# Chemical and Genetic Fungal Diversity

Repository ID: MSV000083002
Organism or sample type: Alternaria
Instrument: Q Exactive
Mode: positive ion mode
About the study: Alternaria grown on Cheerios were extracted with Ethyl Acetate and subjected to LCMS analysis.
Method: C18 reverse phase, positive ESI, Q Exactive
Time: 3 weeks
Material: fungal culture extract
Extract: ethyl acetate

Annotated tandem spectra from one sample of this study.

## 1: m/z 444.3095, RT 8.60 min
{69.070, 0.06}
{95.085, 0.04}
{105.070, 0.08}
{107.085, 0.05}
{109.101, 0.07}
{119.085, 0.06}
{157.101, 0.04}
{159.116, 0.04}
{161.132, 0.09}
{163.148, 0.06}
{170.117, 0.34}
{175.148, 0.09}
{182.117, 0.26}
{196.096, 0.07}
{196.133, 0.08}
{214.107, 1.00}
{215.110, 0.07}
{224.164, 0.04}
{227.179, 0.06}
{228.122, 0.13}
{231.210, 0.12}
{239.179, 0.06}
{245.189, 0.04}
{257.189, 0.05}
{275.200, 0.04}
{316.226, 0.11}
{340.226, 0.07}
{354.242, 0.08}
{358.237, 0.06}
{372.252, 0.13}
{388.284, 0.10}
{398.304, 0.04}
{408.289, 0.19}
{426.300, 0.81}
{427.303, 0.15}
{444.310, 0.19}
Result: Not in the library, but it fragments like a known compound (CCC(C)c1c(O)c(C(=O)C2C3C(C)CC(C)CC3C=CC2C2(C)OC2C)c(O)n1C) offset by +14.0157 = +CH2. Formula C27H41NO4, [M+H]+. Reads as one more CH2 (methylated form or homolog). The link is tentative.
Peaks:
69.070 = C5H9+
95.085 = C7H11+
105.070 = C8H9+
107.085 = C8H11+
109.101 = C8H13+
119.085 = C9H11+
157.101 = C12H13+
159.116 = C12H15+
161.132 = C12H17+
163.148 = C12H19+
170.117 = C9H16NO2+
175.148 = C13H19+
182.117 = C10H16NO2+
196.096 = C10H14NO3+
196.133 = C11H18NO2+
214.107 = C10H16NO4+
224.164 = C13H22NO2+
227.179 = C17H23+
228.122 = C11H18NO4+
231.210 = C17H27+
239.179 = C18H23+
245.189 = C17H25O+
257.189 = C18H25O+
275.200 = C18H27O2+
316.226 = C20H30NO2+
340.226 = C22H30NO2+
354.242 = C23H32NO2+ (C4H10O2 lost)
358.237 = C22H32NO3+ (C5H10O lost)
372.252 = C23H34NO3+ (C4H8O lost)
388.284 = C24H38NO3+ (C3H4O lost)
398.304 = C26H40NO2+ (CH2O2 lost)
408.289 = C27H38NO2+ (2 H2O lost)
426.300 = C27H40NO3+ (H2O lost)
444.310 = C27H42NO4+ precursor

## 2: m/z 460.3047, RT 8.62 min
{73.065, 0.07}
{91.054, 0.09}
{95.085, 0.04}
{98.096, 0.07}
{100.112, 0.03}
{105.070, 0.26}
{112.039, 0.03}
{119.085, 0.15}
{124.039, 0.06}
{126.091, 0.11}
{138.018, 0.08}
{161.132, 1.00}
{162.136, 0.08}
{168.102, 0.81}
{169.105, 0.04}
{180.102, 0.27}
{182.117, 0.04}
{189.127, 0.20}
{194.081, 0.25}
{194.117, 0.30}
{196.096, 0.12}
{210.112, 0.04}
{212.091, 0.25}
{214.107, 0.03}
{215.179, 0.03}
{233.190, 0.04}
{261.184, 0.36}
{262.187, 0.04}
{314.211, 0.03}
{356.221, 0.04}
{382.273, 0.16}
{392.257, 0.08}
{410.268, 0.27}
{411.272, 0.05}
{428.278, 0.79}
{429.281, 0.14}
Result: Composition C27H42NO5+; not identified further. Estimated probability 0.96.
Peaks:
73.065 = C4H9O+
91.054 = C7H7+
98.096 = C6H12N+
105.070 = C8H9+
119.085 = C9H11+
124.039 = C6H6NO2+
126.091 = C7H12NO+
138.018 = C6H4NO3+
161.132 = C12H17+
168.102 = C9H14NO2+
180.102 = C10H14NO2+
189.127 = C13H17O+
194.081 = C10H12NO3+
194.117 = C11H16NO2+
196.096 = C10H14NO3+
212.091 = C10H14NO4+
261.184 = C17H25O2+
382.273 = C25H36NO2+ (C2H6O3 lost)
392.257 = C26H34NO2+ (CH8O3 lost)
410.268 = C26H36NO3+ (CH6O2 lost)
428.278 = C26H38NO4+ (CH4O lost)

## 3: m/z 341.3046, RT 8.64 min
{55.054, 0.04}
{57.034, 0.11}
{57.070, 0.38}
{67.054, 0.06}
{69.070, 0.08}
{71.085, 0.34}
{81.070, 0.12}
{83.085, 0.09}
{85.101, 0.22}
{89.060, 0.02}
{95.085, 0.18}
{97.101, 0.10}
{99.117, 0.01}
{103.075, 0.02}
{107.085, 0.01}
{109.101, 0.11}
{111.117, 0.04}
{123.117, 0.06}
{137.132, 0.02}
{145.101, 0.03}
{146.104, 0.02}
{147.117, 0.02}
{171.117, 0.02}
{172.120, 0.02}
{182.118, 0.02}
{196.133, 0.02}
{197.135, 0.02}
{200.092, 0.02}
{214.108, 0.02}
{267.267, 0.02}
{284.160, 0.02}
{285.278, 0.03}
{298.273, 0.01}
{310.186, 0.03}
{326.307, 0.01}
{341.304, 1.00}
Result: Composition C21H41O3+; not identified further. Estimated probability 1.00.
Peaks:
55.054 = C4H7+
57.034 = C3H5O+
57.070 = C4H9+
67.054 = C5H7+
69.070 = C5H9+
71.085 = C5H11+
81.070 = C6H9+
83.085 = C6H11+
85.101 = C6H13+
95.085 = C7H11+
97.101 = C7H13+
103.075 = C5H11O2+
109.101 = C8H13+
111.117 = C8H15+
123.117 = C9H15+
137.132 = C10H17+
145.101 = C11H13+
147.117 = C11H15+
267.267 = C18H35O+ (C3H6O2 lost)
285.278 = C18H37O2+ (C3H4O lost)
341.304 = C21H41O3+ precursor

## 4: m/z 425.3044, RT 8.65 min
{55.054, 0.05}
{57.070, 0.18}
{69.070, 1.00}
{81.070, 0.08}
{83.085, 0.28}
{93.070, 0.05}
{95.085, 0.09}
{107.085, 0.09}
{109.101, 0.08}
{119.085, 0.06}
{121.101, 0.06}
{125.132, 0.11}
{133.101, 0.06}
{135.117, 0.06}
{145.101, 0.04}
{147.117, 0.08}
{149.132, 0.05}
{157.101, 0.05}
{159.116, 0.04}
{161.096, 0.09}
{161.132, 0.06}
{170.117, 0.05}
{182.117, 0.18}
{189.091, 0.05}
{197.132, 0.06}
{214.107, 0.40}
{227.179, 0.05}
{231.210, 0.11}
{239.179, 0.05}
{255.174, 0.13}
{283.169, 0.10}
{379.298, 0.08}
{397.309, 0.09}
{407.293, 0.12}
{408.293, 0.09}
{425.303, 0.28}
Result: Composition C28H41O3+; not identified further. Estimated probability 0.99.
Peaks:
55.054 = C4H7+
57.070 = C4H9+
69.070 = C5H9+
81.070 = C6H9+
83.085 = C6H11+
93.070 = C7H9+
95.085 = C7H11+
107.085 = C8H11+
109.101 = C8H13+
119.085 = C9H11+
125.132 = C9H17+
133.101 = C10H13+
135.117 = C10H15+
145.101 = C11H13+
147.117 = C11H15+
149.132 = C11H17+
157.101 = C12H13+
159.116 = C12H15+
161.096 = C11H13O+
161.132 = C12H17+
189.091 = C12H13O2+
197.132 = C15H17+
227.179 = C17H23+
231.210 = C17H27+
239.179 = C18H23+
255.174 = C18H23O+
283.169 = C19H23O2+
379.298 = C27H39O+ (CH2O2 lost)
397.309 = C27H41O2+ (CO lost)
407.293 = C28H39O2+ (H2O lost)
425.303 = C28H41O3+ precursor

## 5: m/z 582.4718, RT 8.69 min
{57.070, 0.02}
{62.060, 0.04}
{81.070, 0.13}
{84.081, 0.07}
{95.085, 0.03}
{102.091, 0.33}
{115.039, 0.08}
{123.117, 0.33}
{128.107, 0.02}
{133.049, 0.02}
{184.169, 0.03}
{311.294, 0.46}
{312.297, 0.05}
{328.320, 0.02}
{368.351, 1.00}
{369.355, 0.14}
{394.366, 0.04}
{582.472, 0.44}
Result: Composition C34H64NO6+; not identified further. Estimated probability 0.93.
Peaks:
62.060 = C2H8NO+
81.070 = C6H9+
84.081 = C5H10N+
102.091 = C5H12NO+
115.039 = C5H7O3+
123.117 = C9H15+
311.294 = C20H39O2+
368.351 = C23H46NO2+
394.366 = C25H48NO2+
582.472 = C34H64NO6+ precursor

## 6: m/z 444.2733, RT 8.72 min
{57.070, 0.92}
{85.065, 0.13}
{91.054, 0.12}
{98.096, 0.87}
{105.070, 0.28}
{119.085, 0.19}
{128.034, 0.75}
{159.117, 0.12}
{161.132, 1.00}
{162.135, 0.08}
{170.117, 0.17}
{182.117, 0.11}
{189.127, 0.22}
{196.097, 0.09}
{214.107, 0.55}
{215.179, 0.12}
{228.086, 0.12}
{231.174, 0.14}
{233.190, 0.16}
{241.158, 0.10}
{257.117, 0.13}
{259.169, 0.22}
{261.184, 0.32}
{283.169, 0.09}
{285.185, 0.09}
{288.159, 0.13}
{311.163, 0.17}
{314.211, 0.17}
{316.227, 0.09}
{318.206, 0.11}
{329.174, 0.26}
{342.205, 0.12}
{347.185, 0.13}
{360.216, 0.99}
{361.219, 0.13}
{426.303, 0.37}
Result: Composition C26H38NO5+; not identified further. Estimated probability 0.93.
Peaks:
57.070 = C4H9+
85.065 = C5H9O+
91.054 = C7H7+
98.096 = C6H12N+
105.070 = C8H9+
119.085 = C9H11+
128.034 = C5H6NO3+
159.117 = C12H15+
161.132 = C12H17+
170.117 = C9H16NO2+
182.117 = C10H16NO2+
189.127 = C13H17O+
196.097 = C10H14NO3+
214.107 = C10H16NO4+
215.179 = C16H23+
228.086 = C10H14NO5+
231.174 = C16H23O+
233.190 = C16H25O+
241.158 = C17H21O+
257.117 = C16H17O3+
259.169 = C17H23O2+
261.184 = C17H25O2+
283.169 = C19H23O2+
285.185 = C19H25O2+
288.159 = C17H22NO3+
311.163 = C20H23O3+
314.211 = C20H28NO2+
316.227 = C20H30NO2+
318.206 = C19H28NO3+
329.174 = C20H25O4+
342.205 = C21H28NO3+
347.185 = C20H27O5+ (C6H11N lost)
360.216 = C21H30NO4+ (C5H8O lost)

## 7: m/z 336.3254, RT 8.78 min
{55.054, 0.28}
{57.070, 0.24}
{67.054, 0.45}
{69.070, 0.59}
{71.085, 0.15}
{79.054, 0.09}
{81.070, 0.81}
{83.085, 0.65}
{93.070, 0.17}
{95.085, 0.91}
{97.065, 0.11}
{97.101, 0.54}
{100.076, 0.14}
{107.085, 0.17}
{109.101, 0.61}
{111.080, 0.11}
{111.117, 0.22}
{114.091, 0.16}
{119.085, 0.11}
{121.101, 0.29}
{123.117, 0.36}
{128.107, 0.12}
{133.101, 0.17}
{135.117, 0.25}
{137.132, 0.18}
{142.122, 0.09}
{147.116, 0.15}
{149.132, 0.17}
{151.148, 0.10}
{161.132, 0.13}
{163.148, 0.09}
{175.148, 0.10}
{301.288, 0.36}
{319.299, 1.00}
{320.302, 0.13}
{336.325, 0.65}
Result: Likely formula C22H41NO ([M+H]+, ion C22H42NO+). Estimated probability 0.93.
Peaks:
55.054 = C4H7+
57.070 = C4H9+
67.054 = C5H7+
69.070 = C5H9+
71.085 = C5H11+
79.054 = C6H7+
81.070 = C6H9+
83.085 = C6H11+
93.070 = C7H9+
95.085 = C7H11+
97.065 = C6H9O+
97.101 = C7H13+
100.076 = C5H10NO+
107.085 = C8H11+
109.101 = C8H13+
111.080 = C7H11O+
111.117 = C8H15+
114.091 = C6H12NO+
119.085 = C9H11+
123.117 = C9H15+
128.107 = C7H14NO+
133.101 = C10H13+
135.117 = C10H15+
137.132 = C10H17+
142.122 = C8H16NO+
147.116 = C11H15+
149.132 = C11H17+
151.148 = C11H19+
161.132 = C12H17+
163.148 = C12H19+
175.148 = C13H19+
301.288 = C22H37+ (H2O + NH3 lost)
319.299 = C22H39O+ (NH3 lost)
336.325 = C22H42NO+ precursor

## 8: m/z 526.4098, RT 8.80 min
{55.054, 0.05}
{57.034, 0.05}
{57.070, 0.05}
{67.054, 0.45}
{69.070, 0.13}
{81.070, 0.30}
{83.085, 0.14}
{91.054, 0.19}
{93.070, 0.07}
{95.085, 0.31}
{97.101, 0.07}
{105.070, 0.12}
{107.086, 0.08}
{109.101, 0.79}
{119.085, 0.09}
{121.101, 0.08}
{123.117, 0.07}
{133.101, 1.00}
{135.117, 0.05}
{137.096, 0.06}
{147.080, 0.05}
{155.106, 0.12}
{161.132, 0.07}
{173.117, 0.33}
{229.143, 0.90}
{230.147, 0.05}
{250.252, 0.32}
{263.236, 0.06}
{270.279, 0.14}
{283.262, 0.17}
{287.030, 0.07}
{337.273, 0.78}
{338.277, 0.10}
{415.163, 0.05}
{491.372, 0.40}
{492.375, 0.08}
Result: Composition C30H56NO6+; not identified further. Estimated probability 0.99.
Peaks:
55.054 = C4H7+
57.034 = C3H5O+
57.070 = C4H9+
67.054 = C5H7+
69.070 = C5H9+
81.070 = C6H9+
83.085 = C6H11+
91.054 = C7H7+
93.070 = C7H9+
95.085 = C7H11+
97.101 = C7H13+
105.070 = C8H9+
107.086 = C8H11+
109.101 = C8H13+
119.085 = C9H11+
123.117 = C9H15+
133.101 = C10H13+
135.117 = C10H15+
137.096 = C9H13O+
147.080 = C10H11O+
155.106 = C9H15O2+
161.132 = C12H17+
173.117 = C9H17O3+
229.143 = C12H21O4+
250.252 = C17H32N+
263.236 = C18H31O+
270.279 = C17H36NO+
283.262 = C18H35O2+
337.273 = C21H37O3+
491.372 = C30H51O5+ (H2O + NH3 lost)
